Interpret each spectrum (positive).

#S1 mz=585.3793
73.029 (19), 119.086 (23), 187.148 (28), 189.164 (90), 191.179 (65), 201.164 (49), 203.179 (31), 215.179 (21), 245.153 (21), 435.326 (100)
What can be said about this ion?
Ion formula C35H53O7+; adduct and structure open. It comes off at 5.2 min.
Peaks:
m/z 73.029 C3H5O2+
m/z 119.086 C9H11+
m/z 187.148 C14H19+
m/z 189.164 C14H21+
m/z 191.179 C14H23+
m/z 201.164 C15H21+
m/z 203.179 C15H23+
m/z 215.179 C16H23+
m/z 245.153 C16H21O2+
m/z 435.326 C30H43O2+

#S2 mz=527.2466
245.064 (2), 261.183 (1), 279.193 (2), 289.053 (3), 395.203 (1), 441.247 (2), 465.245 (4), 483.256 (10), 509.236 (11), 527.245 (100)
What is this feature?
C24H40NaO11+; most likely C24H40O11 as [M+Na]+. No structure assigned. It comes off at 5.4 min.
Peaks:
m/z 245.064 C8H14NaO7+
m/z 261.183 C15H26NaO2+
m/z 279.193 C15H28NaO3+
m/z 289.053 C9H14NaO9+
m/z 395.203 C19H32NaO7+
m/z 441.247 C21H38NaO8+ (C3H2O3 lost)
m/z 465.245 C23H38NaO8+ (CH2O3 lost)
m/z 483.256 C23H40NaO9+ (CO2 lost)
m/z 509.236 C24H38NaO10+ (H2O lost)
m/z 527.245 C24H40NaO11+ (precursor)

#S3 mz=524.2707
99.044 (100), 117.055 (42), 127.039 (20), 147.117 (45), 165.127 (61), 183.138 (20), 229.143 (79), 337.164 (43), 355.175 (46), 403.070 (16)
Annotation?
C23H42NO12+; most likely C23H38O12 as [M+NH4]+. No structure assigned. It comes off at 5.5 min.
Peaks:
m/z 99.044 C5H7O2+
m/z 117.055 C5H9O3+
m/z 127.039 C6H7O3+
m/z 147.117 C11H15+
m/z 165.127 C11H17O+
m/z 183.138 C11H19O2+
m/z 229.143 C12H21O4+

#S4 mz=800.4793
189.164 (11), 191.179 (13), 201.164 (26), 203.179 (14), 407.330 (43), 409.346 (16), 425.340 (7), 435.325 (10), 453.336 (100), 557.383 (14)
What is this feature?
C41H70NO14+; most likely C41H66O14 as [M+NH4]+. No structure assigned. It comes off at 5.5 min.
Peaks:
m/z 189.164 C14H21+
m/z 191.179 C14H23+
m/z 201.164 C15H21+
m/z 203.179 C15H23+
m/z 407.330 C29H43O+
m/z 409.346 C29H45O+
m/z 425.340 C29H45O2+
m/z 435.325 C30H43O2+
m/z 453.336 C30H45O3+
m/z 557.383 C34H53O6+

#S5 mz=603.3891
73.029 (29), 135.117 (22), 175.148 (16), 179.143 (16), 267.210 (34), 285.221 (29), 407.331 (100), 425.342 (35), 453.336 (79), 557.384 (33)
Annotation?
C35H55O8+; most likely C35H54O8 as [M+H]+. No structure assigned. It comes off at 5.5 min.
Peaks:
m/z 73.029 C3H5O2+
m/z 135.117 C10H15+
m/z 175.148 C13H19+
m/z 179.143 C12H19O+
m/z 267.210 C20H27+
m/z 285.221 C20H29O+
m/z 407.331 C29H43O+
m/z 425.342 C29H45O2+
m/z 453.336 C30H45O3+
m/z 557.384 C34H53O6+ (CH2O2 lost)

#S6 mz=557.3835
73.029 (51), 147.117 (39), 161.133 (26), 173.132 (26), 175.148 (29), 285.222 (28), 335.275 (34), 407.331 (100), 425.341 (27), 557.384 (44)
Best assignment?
Ion formula C34H53O6+; adduct and structure open. Possibly an in-source product of S5. It comes off at 5.5 min.
Peaks:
m/z 73.029 C3H5O2+
m/z 147.117 C11H15+
m/z 161.133 C12H17+
m/z 173.132 C13H17+
m/z 175.148 C13H19+
m/z 285.222 C20H29O+
m/z 335.275 C25H35+
m/z 407.331 C29H43O+
m/z 425.341 C29H45O2+
m/z 557.384 C34H53O6+ (precursor)

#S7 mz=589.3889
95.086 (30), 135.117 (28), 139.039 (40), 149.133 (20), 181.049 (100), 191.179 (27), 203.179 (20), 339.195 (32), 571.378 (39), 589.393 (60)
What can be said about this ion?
Tentative composition C38H53O5+. It comes off at 5.6 min.
Peaks:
m/z 95.086 C7H11+
m/z 135.117 C10H15+
m/z 139.039 C7H7O3+
m/z 149.133 C11H17+
m/z 181.049 C9H9O4+
m/z 191.179 C14H23+
m/z 203.179 C15H23+
m/z 339.195 C22H27O3+
m/z 571.378 C38H51O4+ (H2O lost)
m/z 589.393 C38H53O5+ (precursor)

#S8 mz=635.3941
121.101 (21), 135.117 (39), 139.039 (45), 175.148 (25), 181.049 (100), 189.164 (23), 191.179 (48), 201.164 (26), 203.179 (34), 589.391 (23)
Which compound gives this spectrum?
Ion formula C39H55O7+; adduct and structure open. Class: Prenol lipids. It comes off at 5.8 min.
Peaks:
m/z 121.101 C9H13+
m/z 135.117 C10H15+
m/z 139.039 C7H7O3+
m/z 175.148 C13H19+
m/z 181.049 C9H9O4+
m/z 189.164 C14H21+
m/z 191.179 C14H23+
m/z 201.164 C15H21+
m/z 203.179 C15H23+
m/z 589.391 C38H53O5+ (CH2O2 lost)

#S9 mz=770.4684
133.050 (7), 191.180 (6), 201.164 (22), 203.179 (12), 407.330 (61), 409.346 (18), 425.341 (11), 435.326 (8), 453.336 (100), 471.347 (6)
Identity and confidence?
C40H68NO13+; most likely C40H64O13 as [M+NH4]+. No structure assigned. It comes off at 5.9 min.
Peaks:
m/z 133.050 C5H9O4+
m/z 191.180 C14H23+
m/z 201.164 C15H21+
m/z 203.179 C15H23+
m/z 407.330 C29H43O+
m/z 409.346 C29H45O+
m/z 425.341 C29H45O2+
m/z 453.336 C30H45O3+
m/z 471.347 C30H47O4+

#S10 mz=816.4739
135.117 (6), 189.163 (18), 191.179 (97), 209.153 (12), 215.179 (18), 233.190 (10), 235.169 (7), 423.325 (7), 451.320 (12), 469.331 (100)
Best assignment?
C41H70NO15+; most likely C41H66O15 as [M+NH4]+. No structure assigned. Class: Prenol lipids. It comes off at 5.9 min.
Peaks:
m/z 135.117 C10H15+
m/z 189.163 C14H21+
m/z 191.179 C14H23+
m/z 209.153 C13H21O2+
m/z 215.179 C16H23+
m/z 233.190 C16H25O+
m/z 235.169 C15H23O2+
m/z 423.325 C29H43O2+
m/z 469.331 C30H45O4+

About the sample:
Source: Sanguisorba minor
MS platform: Orbitrap Fusion
Material: leaf
Setting: botanical garden, adult live plants
Dataset: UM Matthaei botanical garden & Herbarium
